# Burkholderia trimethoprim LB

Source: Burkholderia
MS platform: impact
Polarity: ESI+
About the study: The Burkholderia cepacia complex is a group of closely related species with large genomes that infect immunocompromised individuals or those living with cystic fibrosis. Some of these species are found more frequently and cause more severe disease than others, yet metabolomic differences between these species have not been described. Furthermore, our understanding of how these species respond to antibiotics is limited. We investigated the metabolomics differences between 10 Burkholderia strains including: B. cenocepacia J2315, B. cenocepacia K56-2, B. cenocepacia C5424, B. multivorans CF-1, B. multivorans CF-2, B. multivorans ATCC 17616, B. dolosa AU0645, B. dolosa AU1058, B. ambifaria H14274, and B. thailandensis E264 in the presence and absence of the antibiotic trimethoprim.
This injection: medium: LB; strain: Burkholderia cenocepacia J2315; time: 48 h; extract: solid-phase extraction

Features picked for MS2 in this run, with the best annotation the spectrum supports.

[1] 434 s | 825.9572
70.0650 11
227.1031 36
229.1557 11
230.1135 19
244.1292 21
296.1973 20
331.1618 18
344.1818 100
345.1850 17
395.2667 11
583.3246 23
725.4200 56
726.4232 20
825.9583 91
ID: Not annotated.

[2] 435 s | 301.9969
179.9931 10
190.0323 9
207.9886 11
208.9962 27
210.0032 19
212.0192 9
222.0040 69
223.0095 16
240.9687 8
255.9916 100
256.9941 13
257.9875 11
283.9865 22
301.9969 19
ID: Likely formula C11H11NO3S3 ([M+H]+, ion C11H12NO3S3+). Confidence 0.98.
Peak formulas, by exact mass: m/z 179.9931 C8H6NS2+; m/z 190.0323 C10H8NOS+; m/z 207.9886 C9H6NOS2+ (loss of C2H6O2S); m/z 208.9962 C9H7NOS2+•; m/z 210.0032 C9H8NOS2+ (loss of C2H4O2S); m/z 212.0192 C9H10NOS2+ (loss of C2H2O2S); m/z 222.0040 C10H8NOS2+ (loss of CH4O2S); m/z 255.9916 C10H10NOS3+ (loss of CH2O2); m/z 283.9865 C11H10NO2S3+ (loss of H2O); m/z 301.9969 C11H12NO3S3+ (precursor)

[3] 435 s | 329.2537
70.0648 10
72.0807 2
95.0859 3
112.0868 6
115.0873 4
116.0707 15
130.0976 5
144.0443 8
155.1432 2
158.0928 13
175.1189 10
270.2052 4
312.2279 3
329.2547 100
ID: Putatively C10:0 N-Acyl Arginine (C16H32N4O3, [M+H]+): CCCCCCCCCC(=O)NC(CCCN=C(N)N)C(=O)O.
Peak formulas, by exact mass: m/z 70.0648 C4H8N+; m/z 72.0807 C4H10N+; m/z 95.0859 C7H11+; m/z 112.0868 C5H10N3+; m/z 115.0873 C5H11N2O+; m/z 116.0707 C5H10NO2+; m/z 130.0976 C5H12N3O+; m/z 155.1432 C10H19O+ (piece *C(=O)CCCCCCCCC); m/z 158.0928 C6H12N3O2+ (piece *C(CCCN=C(N)N)C(=O)O); m/z 175.1189 C6H15N4O2+ (piece *NC(CCCN=C(N)N)C(=O)O); m/z 312.2279 C16H30N3O3+ (loss of NH3); m/z 329.2547 C16H33N4O3+ (precursor)

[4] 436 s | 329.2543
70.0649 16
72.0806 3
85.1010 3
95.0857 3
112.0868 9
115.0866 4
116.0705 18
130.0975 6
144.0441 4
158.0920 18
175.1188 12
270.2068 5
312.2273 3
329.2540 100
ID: [M+H]+, C16H32N4O3, CCCCCCCCCC(=O)NC(CCCN=C(N)N)C(=O)O, C10:0 N-Acyl Arginine [level 2].
Peak formulas, by exact mass: m/z 70.0649 C4H8N+; m/z 72.0806 C4H10N+; m/z 85.1010 C6H13+ (piece *CCCCCC); m/z 95.0857 C7H11+; m/z 112.0868 C5H10N3+; m/z 115.0866 C5H11N2O+; m/z 116.0705 C5H10NO2+; m/z 130.0975 C5H12N3O+; m/z 158.0920 C6H12N3O2+ (piece *C(CCCN=C(N)N)C(=O)O); m/z 175.1188 C6H15N4O2+ (piece *NC(CCCN=C(N)N)C(=O)O); m/z 270.2068 C15H28NO3+ (piece *CCCC(NC(=O)CCCCCCCCC)C(=O)O); m/z 312.2273 C16H30N3O3+ (loss of NH3); m/z 329.2540 C16H33N4O3+ (precursor)

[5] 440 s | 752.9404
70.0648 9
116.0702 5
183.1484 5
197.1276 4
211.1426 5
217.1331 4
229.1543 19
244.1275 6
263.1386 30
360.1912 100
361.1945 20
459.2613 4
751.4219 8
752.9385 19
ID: Unassigned.

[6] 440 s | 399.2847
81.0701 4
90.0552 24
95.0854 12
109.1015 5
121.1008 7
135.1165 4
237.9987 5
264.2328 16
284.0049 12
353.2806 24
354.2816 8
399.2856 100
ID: Likely formula C21H38N2O5 ([M+H]+, ion C21H39N2O5+). Confidence 0.76.
Peak formulas, by exact mass: m/z 81.0701 C6H9+; m/z 90.0552 C3H8NO2+; m/z 95.0854 C7H11+; m/z 109.1015 C8H13+; m/z 121.1008 C9H13+; m/z 135.1165 C10H15+; m/z 264.2328 C17H30NO+; m/z 353.2806 C20H37N2O3+ (loss of CH2O2); m/z 399.2856 C21H39N2O5+ (precursor)

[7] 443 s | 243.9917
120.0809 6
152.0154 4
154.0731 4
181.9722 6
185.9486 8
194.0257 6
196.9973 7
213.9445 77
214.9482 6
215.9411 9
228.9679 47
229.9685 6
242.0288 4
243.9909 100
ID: Likely formula C9H9NOS3 ([M+H]+, ion C9H10NOS3+). Confidence 0.99.
Peak formulas, by exact mass: m/z 120.0809 C8H10N+; m/z 152.0154 C7H6NOS+ (loss of C2H4S2); m/z 181.9722 C7H4NOS2+ (loss of C2H6S); m/z 213.9445 C7H4NOS3+ (loss of C2H6); m/z 228.9679 C8H7NOS3+•; m/z 243.9909 C9H10NOS3+ (precursor)
Structure candidates for C9H9NOS3 [M+H]+, most likely first: CSc1nc2ccc(O)c(SC)c2s1 (in silico) 0.08; CSc1cc(O)c2nc(SC)sc2c1 (in silico) 0.05; CSc1nc2c(SC)cc(O)cc2s1 (in silico) 0.03; something else 0.84

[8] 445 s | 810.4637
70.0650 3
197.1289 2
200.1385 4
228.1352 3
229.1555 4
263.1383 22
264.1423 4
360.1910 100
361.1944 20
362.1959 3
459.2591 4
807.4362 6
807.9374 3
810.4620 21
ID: Unknown.

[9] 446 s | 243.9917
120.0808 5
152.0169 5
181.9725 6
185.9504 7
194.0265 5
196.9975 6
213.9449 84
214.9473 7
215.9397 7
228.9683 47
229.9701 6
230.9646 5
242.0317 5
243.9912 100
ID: Likely formula C9H9NOS3 ([M+H]+, ion C9H10NOS3+). Confidence 0.99.
Peak formulas, by exact mass: m/z 120.0808 C8H10N+; m/z 152.0169 C7H6NOS+ (loss of C2H4S2); m/z 181.9725 C7H4NOS2+ (loss of C2H6S); m/z 185.9504 C6H4NS3+ (loss of C3H6O); m/z 213.9449 C7H4NOS3+ (loss of C2H6); m/z 228.9683 C8H7NOS3+•; m/z 243.9912 C9H10NOS3+ (precursor)
Structure candidates for C9H9NOS3 [M+H]+, most likely first: CSc1nc2ccc(O)c(SC)c2s1 (in silico) 0.08; CSc1cc(O)c2nc(SC)sc2c1 (in silico) 0.05; CSc1nc2c(SC)cc(O)cc2s1 (in silico) 0.03; something else 0.84

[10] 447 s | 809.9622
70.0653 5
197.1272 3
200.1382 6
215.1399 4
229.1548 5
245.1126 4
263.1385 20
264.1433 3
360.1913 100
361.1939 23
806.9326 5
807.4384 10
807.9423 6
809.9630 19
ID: No confident match or formula.

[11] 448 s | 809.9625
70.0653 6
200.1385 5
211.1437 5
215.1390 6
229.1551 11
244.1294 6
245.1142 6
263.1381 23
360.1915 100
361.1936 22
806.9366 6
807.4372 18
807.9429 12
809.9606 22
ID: Unknown.

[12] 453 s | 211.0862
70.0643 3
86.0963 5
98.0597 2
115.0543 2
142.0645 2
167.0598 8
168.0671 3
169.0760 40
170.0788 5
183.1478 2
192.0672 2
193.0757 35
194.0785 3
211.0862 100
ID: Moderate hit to 1-acetyl beta carboline, CC(=O)c1nccc2c1[nH]c1ccccc12; C13H10N2O as [M+H]+. The formula is firmer than the structure.
Peak formulas, by exact mass: m/z 167.0598 C11H7N2+ (loss of C2H4O); m/z 169.0760 C11H9N2+ (loss of C2H2O); m/z 193.0757 C13H9N2+ (loss of H2O); m/z 211.0862 C13H11N2O+ (precursor)

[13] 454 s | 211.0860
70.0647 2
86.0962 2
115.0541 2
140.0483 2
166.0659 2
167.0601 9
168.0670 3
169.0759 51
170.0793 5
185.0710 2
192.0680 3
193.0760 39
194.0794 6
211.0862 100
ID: C13H10N2O, seen as [M+H]+. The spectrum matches 1-acetyl beta carboline, CC(=O)c1nccc2c1[nH]c1ccccc12 (MSI level 2).
Peak formulas, by exact mass: m/z 166.0659 C12H8N+ (loss of CH3NO); m/z 167.0601 C11H7N2+ (loss of C2H4O); m/z 169.0759 C11H9N2+ (loss of C2H2O); m/z 185.0710 C11H9N2O+ (loss of C2H2); m/z 193.0760 C13H9N2+ (loss of H2O); m/z 211.0862 C13H11N2O+ (precursor)

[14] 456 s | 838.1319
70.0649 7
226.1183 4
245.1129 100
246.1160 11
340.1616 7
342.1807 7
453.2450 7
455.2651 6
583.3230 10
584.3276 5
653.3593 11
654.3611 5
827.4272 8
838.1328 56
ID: Unassigned.

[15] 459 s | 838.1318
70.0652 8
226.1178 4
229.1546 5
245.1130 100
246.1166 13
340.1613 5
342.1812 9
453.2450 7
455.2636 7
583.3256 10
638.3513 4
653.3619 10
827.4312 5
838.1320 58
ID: Not annotated.

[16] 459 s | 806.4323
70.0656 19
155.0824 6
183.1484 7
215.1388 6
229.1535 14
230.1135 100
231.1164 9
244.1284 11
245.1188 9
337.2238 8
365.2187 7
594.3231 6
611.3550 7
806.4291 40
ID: Unknown.

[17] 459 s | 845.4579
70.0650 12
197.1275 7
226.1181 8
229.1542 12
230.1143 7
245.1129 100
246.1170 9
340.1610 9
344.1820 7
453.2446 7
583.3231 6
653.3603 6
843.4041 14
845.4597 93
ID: Unknown.

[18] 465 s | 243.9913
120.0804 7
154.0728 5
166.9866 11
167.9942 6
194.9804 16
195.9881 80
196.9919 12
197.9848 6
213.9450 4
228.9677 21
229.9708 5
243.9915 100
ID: Likely formula C9H9NOS3 ([M+H]+, ion C9H10NOS3+). Confidence 0.98.
Peak formulas, by exact mass: m/z 120.0804 C8H10N+; m/z 166.9866 C7H5NS2+•; m/z 167.9942 C7H6NS2+ (loss of C2H4OS); m/z 194.9804 C8H5NOS2+•; m/z 195.9881 C8H6NOS2+ (loss of CH4S); m/z 213.9450 C7H4NOS3+ (loss of C2H6); m/z 228.9677 C8H7NOS3+•; m/z 243.9915 C9H10NOS3+ (precursor)
Structure candidates for C9H9NOS3 [M+H]+, most likely first: CSc1c(O)cc2scnc2c1SC (in silico) 0.07; CSc1nc2ccc(O)c(SC)c2s1 (in silico) 0.04; something else 0.89

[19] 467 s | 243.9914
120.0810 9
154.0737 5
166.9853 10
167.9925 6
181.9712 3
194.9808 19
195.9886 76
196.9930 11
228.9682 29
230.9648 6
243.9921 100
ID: Likely formula C9H9NOS3 ([M+H]+, ion C9H10NOS3+). Class: Benzothiazoles. Confidence 0.98.
Peak formulas, by exact mass: m/z 120.0810 C8H10N+; m/z 166.9853 C7H5NS2+•; m/z 194.9808 C8H5NOS2+•; m/z 195.9886 C8H6NOS2+ (loss of CH4S); m/z 228.9682 C8H7NOS3+•; m/z 243.9921 C9H10NOS3+ (precursor)
Structure candidates for C9H9NOS3 [M+H]+, most likely first: CSc1c(O)cc2scnc2c1SC (in silico) 0.07; CSc1nc2ccc(O)c(SC)c2s1 (in silico) 0.04; something else 0.89

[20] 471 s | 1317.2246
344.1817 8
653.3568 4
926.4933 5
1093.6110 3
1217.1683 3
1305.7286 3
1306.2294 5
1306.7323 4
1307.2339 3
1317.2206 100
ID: Not annotated.

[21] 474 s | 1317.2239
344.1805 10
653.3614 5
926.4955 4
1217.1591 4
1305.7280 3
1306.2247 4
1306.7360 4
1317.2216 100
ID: No annotation.

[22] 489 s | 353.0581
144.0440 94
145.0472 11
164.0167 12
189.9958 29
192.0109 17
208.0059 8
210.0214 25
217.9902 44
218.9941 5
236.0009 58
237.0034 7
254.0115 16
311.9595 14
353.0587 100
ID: Likely formula C18H12N2O4S ([M+H]+, ion C18H13N2O4S+). Confidence 0.99.
Peak formulas, by exact mass: m/z 144.0440 C9H6NO+; m/z 164.0167 C8H6NOS+; m/z 192.0109 C9H6NO2S+; m/z 208.0059 C9H6NO3S+; m/z 210.0214 C9H8NO3S+; m/z 236.0009 C10H6NO4S+; m/z 353.0587 C18H13N2O4S+ (precursor)

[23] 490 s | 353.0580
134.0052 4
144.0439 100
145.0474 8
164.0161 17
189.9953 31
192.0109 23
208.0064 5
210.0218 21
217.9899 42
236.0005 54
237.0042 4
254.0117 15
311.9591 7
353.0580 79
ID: Likely formula C18H12N2O4S ([M+H]+, ion C18H13N2O4S+). Class: Indoles and derivatives. Confidence 0.99.
Peak formulas, by exact mass: m/z 144.0439 C9H6NO+; m/z 164.0161 C8H6NOS+; m/z 192.0109 C9H6NO2S+; m/z 208.0064 C9H6NO3S+; m/z 210.0218 C9H8NO3S+; m/z 236.0005 C10H6NO4S+; m/z 353.0580 C18H13N2O4S+ (precursor)

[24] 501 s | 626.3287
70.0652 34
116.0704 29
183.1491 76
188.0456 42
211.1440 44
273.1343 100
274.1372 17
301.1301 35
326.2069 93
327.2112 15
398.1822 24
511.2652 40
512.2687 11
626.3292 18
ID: Likely formula C31H43N7O7 ([M+H]+, ion C31H44N7O7+). Class: Carboxylic acids and derivatives. Confidence 0.93.
Peak formulas, by exact mass: m/z 70.0652 C4H8N+; m/z 116.0704 C5H10NO2+; m/z 188.0456 C9H6N3O2+; m/z 211.1440 C11H19N2O2+; m/z 273.1343 C14H17N4O2+; m/z 301.1301 C15H17N4O3+; m/z 326.2069 C16H28N3O4+; m/z 398.1822 C20H24N5O4+; m/z 511.2652 C26H35N6O5+; m/z 626.3292 C31H44N7O7+ (precursor)

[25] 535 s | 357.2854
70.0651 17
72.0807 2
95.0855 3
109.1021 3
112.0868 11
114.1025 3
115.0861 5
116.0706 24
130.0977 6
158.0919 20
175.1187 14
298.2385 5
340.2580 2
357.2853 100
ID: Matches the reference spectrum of Arg-C12:0. Formula C18H36N4O3, ion [M+H]+, structure CCCCCCCCCCCC(=O)NC(CCCN=C(N)N)C(=O)O. Branching and double-bond position are not determined by this spectrum.
Peak formulas, by exact mass: m/z 70.0651 C4H8N+; m/z 72.0807 C4H10N+; m/z 95.0855 C7H11+; m/z 112.0868 C5H10N3+; m/z 114.1025 C5H12N3+; m/z 115.0861 C5H11N2O+; m/z 116.0706 C5H10NO2+; m/z 130.0977 C5H12N3O+; m/z 158.0919 C6H12N3O2+; m/z 175.1187 C6H15N4O2+; m/z 298.2385 C17H32NO3+ (loss of CH5N3); m/z 340.2580 C18H34N3O3+ (loss of NH3); m/z 357.2853 C18H37N4O3+ (precursor)

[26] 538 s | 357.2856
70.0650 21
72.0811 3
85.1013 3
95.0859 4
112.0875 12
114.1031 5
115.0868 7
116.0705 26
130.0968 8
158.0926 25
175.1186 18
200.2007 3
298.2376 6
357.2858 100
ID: Putatively Arg-C12:0 (C18H36N4O3, [M+H]+): CCCCCCCCCCCC(=O)NC(CCCN=C(N)N)C(=O)O Chain, branch and double-bond positions are not determined.
Peak formulas, by exact mass: m/z 70.0650 C4H8N+; m/z 72.0811 C4H10N+; m/z 85.1013 C6H13+; m/z 95.0859 C7H11+; m/z 112.0875 C5H10N3+; m/z 114.1031 C5H12N3+; m/z 115.0868 C5H11N2O+; m/z 116.0705 C5H10NO2+; m/z 130.0968 C5H12N3O+; m/z 158.0926 C6H12N3O2+; m/z 175.1186 C6H15N4O2+; m/z 200.2007 C12H26NO+; m/z 298.2376 C17H32NO3+ (loss of CH5N3); m/z 357.2858 C18H37N4O3+ (precursor)

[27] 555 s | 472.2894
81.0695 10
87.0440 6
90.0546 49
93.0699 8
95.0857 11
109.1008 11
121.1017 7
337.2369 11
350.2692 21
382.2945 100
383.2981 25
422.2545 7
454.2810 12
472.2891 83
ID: Ion formula C24H42NO8+; adduct and structure open. Confidence 0.94.
Peak formulas, by exact mass: m/z 81.0695 C6H9+; m/z 87.0440 C4H7O2+; m/z 90.0546 C3H8NO2+; m/z 93.0699 C7H9+; m/z 95.0857 C7H11+; m/z 109.1008 C8H13+; m/z 121.1017 C9H13+; m/z 337.2369 C20H33O4+; m/z 350.2692 C21H36NO3+; m/z 382.2945 C22H40NO4+ (loss of C2H2O4); m/z 422.2545 C23H36NO6+ (loss of CH6O2); m/z 454.2810 C24H40NO7+ (loss of H2O); m/z 472.2891 C24H42NO8+ (precursor)

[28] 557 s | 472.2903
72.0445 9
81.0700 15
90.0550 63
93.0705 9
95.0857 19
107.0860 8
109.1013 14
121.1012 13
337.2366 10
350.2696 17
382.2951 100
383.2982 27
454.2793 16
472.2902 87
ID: Ion formula C24H42NO8+; adduct and structure open. Confidence 0.94.
Peak formulas, by exact mass: m/z 72.0445 C3H6NO+; m/z 81.0700 C6H9+; m/z 90.0550 C3H8NO2+; m/z 93.0705 C7H9+; m/z 95.0857 C7H11+; m/z 107.0860 C8H11+; m/z 109.1013 C8H13+; m/z 121.1012 C9H13+; m/z 337.2366 C20H33O4+; m/z 350.2696 C21H36NO3+; m/z 382.2951 C22H40NO4+ (loss of C2H2O4); m/z 454.2793 C24H40NO7+ (loss of H2O); m/z 472.2902 C24H42NO8+ (precursor)

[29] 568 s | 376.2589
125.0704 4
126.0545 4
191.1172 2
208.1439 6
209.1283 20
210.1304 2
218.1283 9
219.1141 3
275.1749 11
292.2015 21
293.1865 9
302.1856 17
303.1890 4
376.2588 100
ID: Ion formula C21H34N3O3+; adduct and structure open. Confidence 0.94.
Peak formulas, by exact mass: m/z 125.0704 C6H9N2O+; m/z 126.0545 C6H8NO2+; m/z 191.1172 C11H15N2O+; m/z 208.1439 C11H18N3O+; m/z 209.1283 C11H17N2O2+; m/z 218.1283 C12H16N3O+; m/z 275.1749 C16H23N2O2+; m/z 292.2015 C16H26N3O2+ (loss of C5H8O); m/z 293.1865 C16H25N2O3+ (loss of C5H9N); m/z 302.1856 C17H24N3O2+ (loss of C4H10O); m/z 376.2588 C21H34N3O3+ (precursor)

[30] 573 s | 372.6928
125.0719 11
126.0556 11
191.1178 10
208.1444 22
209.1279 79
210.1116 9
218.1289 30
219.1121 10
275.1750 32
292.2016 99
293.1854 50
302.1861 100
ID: No annotation.

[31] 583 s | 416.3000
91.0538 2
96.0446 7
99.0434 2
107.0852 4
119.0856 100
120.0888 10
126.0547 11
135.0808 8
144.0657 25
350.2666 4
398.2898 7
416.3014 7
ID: Best ion formula, uncertain: C22H42NO6+. Confidence 0.70.
Peak formulas, by exact mass: m/z 96.0446 C5H6NO+; m/z 107.0852 C8H11+; m/z 119.0856 C9H11+; m/z 126.0547 C6H8NO2+; m/z 135.0808 C9H11O+; m/z 144.0657 C6H10NO3+; m/z 398.2898 C22H40NO5+ (loss of H2O); m/z 416.3014 C22H42NO6+ (precursor)

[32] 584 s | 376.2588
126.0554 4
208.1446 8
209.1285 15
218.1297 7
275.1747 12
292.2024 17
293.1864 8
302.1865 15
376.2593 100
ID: Ion formula C21H34N3O3+; adduct and structure open. Class: Benzene and substituted derivatives. Confidence 0.94.
Peak formulas, by exact mass: m/z 126.0554 C6H8NO2+; m/z 208.1446 C11H18N3O+; m/z 209.1285 C11H17N2O2+; m/z 275.1747 C16H23N2O2+; m/z 292.2024 C16H26N3O2+ (loss of C5H8O); m/z 293.1864 C16H25N2O3+ (loss of C5H9N); m/z 302.1865 C17H24N3O2+ (loss of C4H10O); m/z 376.2593 C21H34N3O3+ (precursor)

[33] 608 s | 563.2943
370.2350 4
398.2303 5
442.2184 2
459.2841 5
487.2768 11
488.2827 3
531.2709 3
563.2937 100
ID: Unassigned.
